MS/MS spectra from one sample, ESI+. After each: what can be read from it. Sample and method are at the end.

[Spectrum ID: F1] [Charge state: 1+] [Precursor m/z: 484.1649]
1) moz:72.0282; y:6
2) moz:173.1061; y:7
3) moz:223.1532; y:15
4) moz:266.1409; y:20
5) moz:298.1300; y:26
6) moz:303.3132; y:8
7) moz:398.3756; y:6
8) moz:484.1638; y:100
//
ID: No confident match or formula. RT 139 s.

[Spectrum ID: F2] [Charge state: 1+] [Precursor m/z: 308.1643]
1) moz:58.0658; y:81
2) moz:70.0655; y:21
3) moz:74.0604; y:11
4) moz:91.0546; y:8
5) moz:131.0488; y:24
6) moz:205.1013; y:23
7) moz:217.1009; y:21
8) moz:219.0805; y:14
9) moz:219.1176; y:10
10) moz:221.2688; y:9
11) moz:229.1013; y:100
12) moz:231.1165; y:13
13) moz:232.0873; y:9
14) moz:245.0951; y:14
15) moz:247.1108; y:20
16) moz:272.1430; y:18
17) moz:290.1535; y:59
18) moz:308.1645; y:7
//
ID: Ion C20H22NO2+, likely [M+H]+ of C20H21NO2; structure open. Class: Dibenzocycloheptenes. Estimated probability 0.97. RT 150 s.
Peak assignments: 308.1645: C20H22NO2+ precursor; 290.1535: C20H20NO+ (H2O lost); 272.1430: C20H18N+ (2 H2O lost); 231.1165: C18H15+ (C2H7NO2 lost); 229.1013: C18H13+ (C2H9NO2 lost); 219.1176: C17H15+ (C3H7NO2 lost); 219.0805: C16H11O+ (C4H11NO lost); 217.1009: C17H13+ (C3H9NO2 lost); 205.1013: C16H13+ (C4H9NO2 lost); 131.0488: C9H7O+ (C11H15NO lost); 91.0546: C7H7+; 74.0604: C3H8NO+; 70.0655: C4H8N+; 58.0658: C3H8N+

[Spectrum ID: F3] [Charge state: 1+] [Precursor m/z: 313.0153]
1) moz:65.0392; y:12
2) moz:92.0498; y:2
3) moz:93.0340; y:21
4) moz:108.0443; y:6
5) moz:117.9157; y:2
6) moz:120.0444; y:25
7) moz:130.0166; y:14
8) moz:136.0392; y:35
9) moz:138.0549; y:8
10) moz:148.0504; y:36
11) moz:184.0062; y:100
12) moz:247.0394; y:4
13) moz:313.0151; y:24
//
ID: Ion C11H10ClN4O3S+, likely [M+H]+ of C11H9ClN4O3S; structure open. Class: Benzene and substituted derivatives. Estimated probability 1.00. RT 134 s.
Peak assignments: 313.0151: C11H10ClN4O3S+ precursor; 184.0062: C7H6NO3S+ (C4H4ClN3 lost); 148.0504: C7H6N3O+ (C4H4ClNO2S lost); 138.0549: C7H8NO2+ (C4H2ClN3OS lost); 136.0392: C7H6NO2+ (C4H4ClN3OS lost); 130.0166: C4H5ClN3+ (C7H5NO3S lost); 120.0444: C7H6NO+ (C4H4ClN3O2S lost); 108.0443: C6H6NO+; 93.0340: C6H5O+; 65.0392: C5H5+
Candidates for C11H9ClN4O3S [M+H]+, with the chance of each: N-[4-[(6-chloropyridazin-3-yl)sulfamoyl]phenyl]formamide, O=CNc1ccc(S(=O)(=O)Nc2ccc(Cl)nn2)cc1 (in silico) (23%); something else (77%)

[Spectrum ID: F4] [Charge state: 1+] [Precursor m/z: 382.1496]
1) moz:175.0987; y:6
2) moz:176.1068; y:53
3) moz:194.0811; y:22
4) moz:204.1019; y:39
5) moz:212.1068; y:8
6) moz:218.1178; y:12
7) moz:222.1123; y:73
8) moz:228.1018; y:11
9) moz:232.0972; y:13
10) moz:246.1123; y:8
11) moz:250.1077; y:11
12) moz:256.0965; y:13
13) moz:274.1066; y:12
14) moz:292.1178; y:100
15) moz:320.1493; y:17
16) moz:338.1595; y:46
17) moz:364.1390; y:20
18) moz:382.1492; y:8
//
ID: Ion C18H24NO8+, likely [M+H]+ of C18H23NO8; structure open. Estimated probability 0.85. RT 142 s.
Peak assignments: 382.1492: C18H24NO8+ precursor; 364.1390: C18H22NO7+ (H2O lost); 338.1595: C17H24NO6+ (CO2 lost); 320.1493: C17H22NO5+ (CH2O3 lost); 292.1178: C15H18NO5+ (C3H6O3 lost); 256.0965: C15H14NO3+ (C3H10O5 lost); 250.1077: C13H16NO4+ (C5H8O4 lost); 246.1123: C14H16NO3+ (C4H8O5 lost); 232.0972: C13H14NO3+ (C5H10O5 lost); 228.1018: C14H14NO2+ (C4H10O6 lost); 222.1123: C12H16NO3+ (C6H8O5 lost); 218.1178: C13H16NO2+ (C5H8O6 lost); 212.1068: C14H14NO+ (C4H10O7 lost); 204.1019: C12H14NO2+ (C6H10O6 lost); 194.0811: C10H12NO3+ (C8H12O5 lost); 176.1068: C11H14NO+

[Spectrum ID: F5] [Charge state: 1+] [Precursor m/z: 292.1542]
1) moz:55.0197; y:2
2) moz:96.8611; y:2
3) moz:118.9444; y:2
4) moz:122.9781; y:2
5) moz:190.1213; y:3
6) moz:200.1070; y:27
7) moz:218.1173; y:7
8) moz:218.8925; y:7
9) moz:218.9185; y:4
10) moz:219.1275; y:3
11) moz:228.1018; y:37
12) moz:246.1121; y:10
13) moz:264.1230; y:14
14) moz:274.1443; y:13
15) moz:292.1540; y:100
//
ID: Ion C16H22NO4+, likely [M+H]+ of C16H21NO4; structure open. Estimated probability 0.94. RT 143 s.
Peak assignments: 292.1540: C16H22NO4+ precursor; 274.1443: C16H20NO3+ (H2O lost); 264.1230: C14H18NO4+ (C2H4 lost); 246.1121: C14H16NO3+ (C2H6O lost); 228.1018: C14H14NO2+ (C2H8O2 lost); 218.1173: C13H16NO2+ (C3H6O2 lost); 200.1070: C13H14NO+ (C3H8O3 lost)

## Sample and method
Acquired on: Q Exactive HF
Sample metadata: run type: pooled QC
Title: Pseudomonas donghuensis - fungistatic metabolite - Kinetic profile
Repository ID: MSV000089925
